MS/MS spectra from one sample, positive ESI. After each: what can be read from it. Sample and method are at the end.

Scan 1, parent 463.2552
70.063 (14, C4H8N+), 86.095 (10, C5H12N+), 110.071 (6, C5H8N3+), 120.078 (28), 136.073 (15), 159.089 (8, C10H11N2+), 193.096 (7, C10H13N2O2+), 207.111 (46, C11H15N2O2+), 229.153 (100, C11H21N2O3+), 230.156 (13)
Call: Likely formula C23H34N4O6 ([M+H]+, ion C23H35N4O6+). Estimated probability 0.94. It comes off at 3.5 min.

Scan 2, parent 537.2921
86.095 (32, C5H12N+), 120.078 (22), 132.099 (11), 136.073 (100, C8H10NO+), 215.138 (12, C10H19N2O3+), 245.185 (30, C12H25N2O3+), 265.116 (70, C13H17N2O4+), 266.119 (13), 293.112 (64), 294.115 (10)
Call: Likely formula C26H40N4O8 ([M+H]+, ion C26H41N4O8+). Likely class: Polypeptides. Estimated probability 0.98. It comes off at 3.5 min.

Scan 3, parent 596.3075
120.079 (33), 157.095 (16, C7H13N2O2+), 159.111 (8, C7H15N2O2+), 181.048 (8), 185.090 (19, C8H13N2O3+), 215.137 (100, C10H19N2O3+), 216.141 (14), 267.148 (22, C17H19N2O+), 295.143 (15), 302.170 (28)
Call: Likely formula C31H41N5O7 ([M+H]+, ion C31H42N5O7+). Likely class: Polypeptides. Estimated probability 0.96. It comes off at 3.5 min.
Candidates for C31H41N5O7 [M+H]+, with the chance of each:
  0.21 CC(C)C(NC(=O)C1CCCN1C(=O)C(CO)NC(=O)C(Cc1ccccc1)NC(=O)C(N)Cc1ccccc1)C(=O)O (in silico)
  0.79 not listed

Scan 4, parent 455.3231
70.063 (22, C4H8N+), 86.096 (33, C5H12N+), 110.069 (66, C5H8N3+), 120.078 (12), 156.075 (12, C6H10N3O2+), 199.178 (17, C11H23N2O+), 209.101 (13, C9H13N4O2+), 227.112 (37, C9H15N4O3+), 229.152 (100, C11H21N2O3+), 382.135 (33)
Call: Likely formula C23H42N4O5 ([M+H]+, ion C23H43N4O5+). Likely class: Polypeptides. Estimated probability 0.97. It comes off at 3.6 min.

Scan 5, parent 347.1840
121.063 (100, C8H9O+), 135.079 (21, C9H11O+), 147.078 (24, C10H11O+), 159.115 (18, C12H15+), 241.156 (20, C17H21O+), 265.156 (25, C19H21O+), 283.169 (19, C19H23O2+), 285.149 (17), 329.175 (17, C20H25O4+), 347.185 (86, C20H27O5+ precursor)
Call: Likely formula C20H26O5 ([M+H]+, ion C20H27O5+). Likely class: Steroids and steroid derivatives. Estimated probability 0.94. It comes off at 3.6 min.
Candidates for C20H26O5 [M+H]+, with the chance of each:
  0.36 CC12CCC(=O)C=C1CCC1C2C(=O)CC2(C)C1CCC2(O)C(=O)O
  0.08 CC12CC(C(=O)O)C(=O)C=C1CCC1C2C(=O)CC2(C)C(O)CCC12
  0.05 CC12CCC(=O)C=C1CCC1C3CCC(O)(C(=O)CO)C3CC(=O)C12
  0.51 not listed

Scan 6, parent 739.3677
169.096 (10, C8H13N2O2+), 199.105 (22, C9H15N2O3+), 227.101 (52), 243.133 (19), 261.143 (11), 283.143 (33), 311.138 (24), 358.196 (100), 359.198 (22), 429.233 (19)
Call: Likely formula C37H50N6O10 ([M+H]+, ion C37H51N6O10+). Estimated probability 0.92. It comes off at 3.6 min.

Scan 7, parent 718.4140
136.074 (18, C8H10NO+), 215.138 (41, C10H19N2O3+), 261.087 (6), 278.112 (100), 279.115 (15), 328.221 (8), 391.197 (63), 392.199 (11), 504.281 (15, C25H38N5O6+), 505.283 (5)
Call: Likely formula C35H55N7O9 ([M+H]+, ion C35H56N7O9+). Estimated probability 0.97. It comes off at 3.8 min.

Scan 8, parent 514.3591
72.079 (14, C4H10N+), 86.095 (22, C5H12N+), 143.116 (64, C7H15N2O+), 171.111 (100, C8H15N2O2+), 185.163 (31, C10H21N2O+), 213.158 (20, C11H21N2O2+), 225.158 (15, C12H21N2O2+), 245.184 (31, C12H25N2O3+), 270.179 (83, C13H24N3O3+), 271.182 (14)
Call: Likely formula C25H47N5O6 ([M+H]+, ion C25H48N5O6+). Estimated probability 0.99. It comes off at 3.9 min.

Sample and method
Species: Mus musculus
Mass spectrometer: maXis
Sample: treatment: Salmonella infection; method: C18 reverse phase, positive ESI, Bruker maXis Impact; sex: male; extract: 50% methanol; health: unhealthy (Salmonella infected); time: day 15; material: feces
Project: SEED - Mouse Fecal Samples
